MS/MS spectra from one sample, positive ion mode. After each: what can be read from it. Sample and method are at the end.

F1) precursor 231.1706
**up to 10%** 87.081 [C5H11O+]	104.107 [C5H14NO+]	112.076 [C6H10NO+]	140.071	172.076
**10 to 50%** 100.076 [C5H10NO+]	111.044 [C6H7O2+]	128.071 [C6H10NO2+]	168.139 [C10H18NO+ (loss of CH5NO2)]	186.149 [C10H20NO2+ (loss of CH3NO)]	231.171 [C11H23N2O3+ (precursor)]
**over 50%** 86.097 [C5H12N+]	196.133 [C11H18NO2+ (loss of H2O + NH3)]	214.144 [C11H20NO3+ (loss of NH3)]
Assignment: Ion C11H23N2O3+, likely [M+H]+ of C11H22N2O3; structure open. Class: Fatty Acyls. Retention time: 2.2 min.
Structure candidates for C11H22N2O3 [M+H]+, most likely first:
  NC(=O)CCCCC(=O)NCCCCCO (in silico), p=0.14
  other, p=0.86

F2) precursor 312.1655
**up to 10%** 155.034 [C7H7O4+]
**10 to 50%** 111.044 [C6H7O2+]	135.044 [C8H7O2+]	153.055 [C8H9O3+]	167.071 [C9H11O3+]	169.050 [C8H9O4+]	171.065 [C8H11O4+]	185.081 [C9H13O4+]	195.066 [C10H11O4+]	213.076 [C10H13O5+ (loss of C2H13NO3)]	227.092 [C11H15O5+ (loss of CH11NO3)]	245.102 [C11H17O6+ (loss of CH9NO2)]	263.113 [C11H19O7+ (loss of CH7NO)]
**over 50%** 139.039 [C7H7O3+]
Assignment: Ion C12H26NO8+, likely [M+NH4]+ of C12H22O8; structure open. Retention time: 2.3 min.

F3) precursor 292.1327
**up to 10%** 115.039 [C5H7O3+]	166.098 [C8H12N3O+]
**10 to 50%** 84.045 [C4H6NO+]	104.053 [C4H10NS+]	147.048 [C6H11O2S+]	164.074 [C6H14NO2S+]	214.101 [C9H16N3OS+ (loss of C2H6O3)]	215.085 [C9H15N2O2S+ (loss of C2H7NO2)]	227.103 [C10H15N2O4+ (loss of CH7NS)]	243.080 [C10H15N2O3S+ (loss of CH7NO)]	275.107 [C11H19N2O4S+ (loss of NH3)]
**over 50%** 83.061 [C4H7N2+]	167.082 [C8H11N2O2+]	274.123 [C11H20N3O3S+ (loss of H2O)]
Assignment: Ion C11H22N3O4S+, likely [M+H]+ of C11H21N3O4S; structure open. Class: Carboxylic acids and derivatives. Retention time: 2.3 min.
Structure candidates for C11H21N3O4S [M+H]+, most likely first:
  COC(=O)C(CCSC)NC(=O)C(N)CCC(N)=O (in silico), p=0.10
  other, p=0.90

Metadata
Source given for the study: Ocean Environmental Samples
Acquired on: Q Exactive
Method: Q Exactive
Setting: ocean, CCE P2107 cruise
Dataset: 220420 CCEP2107JA EnvMetabOrbi
Repository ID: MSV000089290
